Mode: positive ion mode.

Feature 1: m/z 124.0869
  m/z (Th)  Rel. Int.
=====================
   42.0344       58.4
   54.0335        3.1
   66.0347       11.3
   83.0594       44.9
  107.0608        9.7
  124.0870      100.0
The ion is C6H10N3+. (p = 1.00). Eluted at 21.5 min.
Annotated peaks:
m/z 42.0344 C2H4N+ (loss of C4H6N2)
m/z 54.0335 C3H4N+ (loss of C3H6N2)
m/z 66.0347 C4H4N+ (loss of C2H6N2)
m/z 83.0594 C4H7N2+ (loss of C2H3N)
m/z 107.0608 C6H7N2+ (loss of NH3)
m/z 124.0870 precursor

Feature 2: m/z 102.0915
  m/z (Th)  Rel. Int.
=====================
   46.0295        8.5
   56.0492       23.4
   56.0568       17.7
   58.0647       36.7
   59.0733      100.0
The ion is C5H12NO+. Possibly formed in the source. (p = 1.00). Eluted at 21.2 min.
Annotated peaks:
m/z 46.0295 CH4NO+ (loss of C4H8)
m/z 56.0492 C3H6N+ (loss of C2H6O)
m/z 58.0647 C3H8N+ (loss of C2H4O)

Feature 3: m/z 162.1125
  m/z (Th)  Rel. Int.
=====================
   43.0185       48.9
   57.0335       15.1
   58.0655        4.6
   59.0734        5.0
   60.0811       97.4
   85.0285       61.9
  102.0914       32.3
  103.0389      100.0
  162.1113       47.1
The ion is C7H16NO3+. Likely class: Organonitrogen compounds. (p = 1.00). Eluted at 21.8 min.
Annotated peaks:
m/z 43.0185 C2H3O+
m/z 57.0335 C3H5O+
m/z 58.0655 C3H8N+
m/z 60.0811 C3H10N+
m/z 85.0285 C4H5O2+ (loss of C3H11NO)
m/z 102.0914 C5H12NO+ (loss of C2H4O2)
m/z 103.0389 C4H7O3+ (loss of C3H9N)
m/z 162.1113 precursor

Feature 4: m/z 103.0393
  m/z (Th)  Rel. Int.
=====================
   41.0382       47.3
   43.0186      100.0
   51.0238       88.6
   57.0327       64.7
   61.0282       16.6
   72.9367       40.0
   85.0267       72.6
The ion is C4H7O3+. Possibly formed in the source. (p = 0.95). Eluted at 21.7 min.
Annotated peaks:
m/z 41.0382 C3H5+ (loss of CH2O3)
m/z 43.0186 C2H3O+ (loss of C2H4O2)
m/z 57.0327 C3H5O+ (loss of CH2O2)
m/z 61.0282 C2H5O2+ (loss of C2H2O)

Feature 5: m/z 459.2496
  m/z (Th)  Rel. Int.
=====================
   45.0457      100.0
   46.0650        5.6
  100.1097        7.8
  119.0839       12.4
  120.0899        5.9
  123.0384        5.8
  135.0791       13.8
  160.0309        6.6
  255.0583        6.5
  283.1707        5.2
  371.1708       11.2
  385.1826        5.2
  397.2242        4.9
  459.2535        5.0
No annotation. Eluted at 21.6 min.

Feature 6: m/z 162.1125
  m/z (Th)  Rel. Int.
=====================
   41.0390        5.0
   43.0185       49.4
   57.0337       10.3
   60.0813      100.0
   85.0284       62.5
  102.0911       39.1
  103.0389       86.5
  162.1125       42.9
The ion is C7H16NO3+. Likely class: Organonitrogen compounds. (p = 1.00). Eluted at 21.8 min.
Annotated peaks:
m/z 41.0390 C3H5+
m/z 43.0185 C2H3O+
m/z 57.0337 C3H5O+
m/z 60.0813 C3H10N+
m/z 85.0284 C4H5O2+ (loss of C3H11NO)
m/z 102.0911 C5H12NO+ (loss of C2H4O2)
m/z 103.0389 C4H7O3+ (loss of C3H9N)
m/z 162.1125 precursor

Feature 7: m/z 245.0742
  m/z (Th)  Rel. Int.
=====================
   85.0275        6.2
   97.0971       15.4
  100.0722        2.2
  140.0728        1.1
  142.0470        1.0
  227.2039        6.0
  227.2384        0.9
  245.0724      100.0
No annotation. Eluted at 21.2 min.

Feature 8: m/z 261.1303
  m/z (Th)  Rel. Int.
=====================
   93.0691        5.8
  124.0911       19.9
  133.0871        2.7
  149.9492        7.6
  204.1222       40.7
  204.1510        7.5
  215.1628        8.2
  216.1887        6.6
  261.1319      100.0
Unknown. Eluted at 21.9 min.

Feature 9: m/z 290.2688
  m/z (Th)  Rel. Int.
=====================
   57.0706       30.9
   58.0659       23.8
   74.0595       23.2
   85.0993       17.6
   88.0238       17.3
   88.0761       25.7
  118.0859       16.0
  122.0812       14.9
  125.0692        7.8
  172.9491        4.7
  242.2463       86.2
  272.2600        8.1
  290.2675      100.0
The ion is C16H36NO3+. Likely class: Organonitrogen compounds. (p = 0.99). Eluted at 22.1 min.
Annotated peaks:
m/z 57.0706 C4H9+
m/z 58.0659 C3H8N+
m/z 74.0595 C3H8NO+
m/z 88.0761 C4H10NO+
m/z 118.0859 C5H12NO2+
m/z 122.0812 C4H12NO3+
m/z 242.2463 C15H32NO+ (loss of CH4O2)
m/z 290.2675 precursor
Possible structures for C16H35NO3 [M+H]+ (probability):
52% N,N-bis(2-hydroxyethyl)dodecan-1-amine oxide, CCCCCCCCCCCC[N+]([O-])(CCO)CCO
48% not listed

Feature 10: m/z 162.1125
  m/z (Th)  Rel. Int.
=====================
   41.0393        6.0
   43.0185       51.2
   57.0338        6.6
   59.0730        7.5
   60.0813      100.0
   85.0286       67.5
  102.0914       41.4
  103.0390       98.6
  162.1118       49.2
The ion is C7H16NO3+. Likely class: Organonitrogen compounds. (p = 1.00). Eluted at 21.2 min.
Annotated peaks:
m/z 41.0393 C3H5+
m/z 43.0185 C2H3O+
m/z 57.0338 C3H5O+
m/z 60.0813 C3H10N+
m/z 85.0286 C4H5O2+ (loss of C3H11NO)
m/z 102.0914 C5H12NO+ (loss of C2H4O2)
m/z 103.0390 C4H7O3+ (loss of C3H9N)
m/z 162.1118 precursor

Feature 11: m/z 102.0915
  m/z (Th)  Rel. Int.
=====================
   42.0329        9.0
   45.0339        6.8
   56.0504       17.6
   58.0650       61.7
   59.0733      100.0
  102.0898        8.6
The ion is C5H12NO+. Possibly formed in the source. (p = 0.98). Eluted at 21.9 min.
Annotated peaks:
m/z 42.0329 C2H4N+ (loss of C3H8O)
m/z 45.0339 C2H5O+ (loss of C3H7N)
m/z 56.0504 C3H6N+ (loss of C2H6O)
m/z 58.0650 C3H8N+ (loss of C2H4O)

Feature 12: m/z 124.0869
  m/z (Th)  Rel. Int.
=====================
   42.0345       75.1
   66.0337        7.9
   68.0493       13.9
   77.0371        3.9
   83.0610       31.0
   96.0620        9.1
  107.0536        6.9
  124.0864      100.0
The ion is C6H10N3+. (p = 0.98). Eluted at 22.1 min.
Annotated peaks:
m/z 42.0345 C2H4N+ (loss of C4H6N2)
m/z 66.0337 C4H4N+ (loss of C2H6N2)
m/z 68.0493 C4H6N+ (loss of C2H4N2)
m/z 83.0610 C4H7N2+ (loss of C2H3N)
m/z 124.0864 precursor

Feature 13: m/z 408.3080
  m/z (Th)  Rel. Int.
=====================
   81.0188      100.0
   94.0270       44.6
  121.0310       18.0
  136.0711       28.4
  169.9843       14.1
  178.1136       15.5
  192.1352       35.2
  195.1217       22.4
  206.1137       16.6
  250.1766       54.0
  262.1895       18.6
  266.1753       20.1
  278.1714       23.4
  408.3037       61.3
No annotation. Eluted at 21.9 min.

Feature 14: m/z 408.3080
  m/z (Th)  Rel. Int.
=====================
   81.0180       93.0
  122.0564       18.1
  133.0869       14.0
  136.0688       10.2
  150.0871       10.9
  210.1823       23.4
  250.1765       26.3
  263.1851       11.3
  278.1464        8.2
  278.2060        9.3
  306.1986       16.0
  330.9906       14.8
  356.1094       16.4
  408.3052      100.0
Not annotated. Eluted at 21.4 min.

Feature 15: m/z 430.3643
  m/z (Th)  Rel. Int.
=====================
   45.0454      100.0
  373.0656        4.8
Unassigned. Eluted at 21.5 min.

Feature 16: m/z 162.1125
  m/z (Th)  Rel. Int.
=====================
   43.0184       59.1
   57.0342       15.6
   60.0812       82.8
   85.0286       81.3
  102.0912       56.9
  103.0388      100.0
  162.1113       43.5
The ion is C7H16NO3+. Likely class: Organonitrogen compounds. (p = 1.00). Eluted at 21.3 min.
Annotated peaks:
m/z 43.0184 C2H3O+
m/z 57.0342 C3H5O+
m/z 60.0812 C3H10N+
m/z 85.0286 C4H5O2+ (loss of C3H11NO)
m/z 102.0912 C5H12NO+ (loss of C2H4O2)
m/z 103.0388 C4H7O3+ (loss of C3H9N)
m/z 162.1113 precursor

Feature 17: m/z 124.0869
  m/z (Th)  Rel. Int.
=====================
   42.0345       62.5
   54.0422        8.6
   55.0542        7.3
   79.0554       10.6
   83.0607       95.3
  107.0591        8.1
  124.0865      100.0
The ion is C6H10N3+. (p = 1.00). Eluted at 22.1 min.
Annotated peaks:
m/z 42.0345 C2H4N+ (loss of C4H6N2)
m/z 55.0542 C4H7+ (loss of C2H3N3)
m/z 83.0607 C4H7N2+ (loss of C2H3N)
m/z 124.0865 precursor

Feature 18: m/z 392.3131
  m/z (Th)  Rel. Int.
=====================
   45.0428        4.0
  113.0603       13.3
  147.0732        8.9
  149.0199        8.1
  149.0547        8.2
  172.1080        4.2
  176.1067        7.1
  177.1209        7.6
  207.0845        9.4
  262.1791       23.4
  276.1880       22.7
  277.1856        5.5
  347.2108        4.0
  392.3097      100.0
Not annotated. Eluted at 21.6 min.

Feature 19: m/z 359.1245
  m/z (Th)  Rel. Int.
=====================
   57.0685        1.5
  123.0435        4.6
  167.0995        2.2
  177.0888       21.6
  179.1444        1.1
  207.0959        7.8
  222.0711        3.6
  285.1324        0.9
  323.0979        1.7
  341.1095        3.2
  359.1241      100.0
Unknown. Eluted at 21.6 min.

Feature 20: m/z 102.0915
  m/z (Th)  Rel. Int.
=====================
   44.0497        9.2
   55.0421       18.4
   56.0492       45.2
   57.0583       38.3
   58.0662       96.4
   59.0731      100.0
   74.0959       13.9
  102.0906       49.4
The ion is C5H12NO+. Likely class: Organonitrogen compounds. Possibly formed in the source. (p = 0.97). Eluted at 21.2 min.
Annotated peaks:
m/z 44.0497 C2H6N+ (loss of C3H6O)
m/z 56.0492 C3H6N+ (loss of C2H6O)
m/z 74.0959 C4H12N+ (loss of CO)
m/z 102.0906 precursor

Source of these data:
Source: Homo sapiens
MS platform: 6545 Q-TOF LC/MS
Dose: 15 uL injection
Study: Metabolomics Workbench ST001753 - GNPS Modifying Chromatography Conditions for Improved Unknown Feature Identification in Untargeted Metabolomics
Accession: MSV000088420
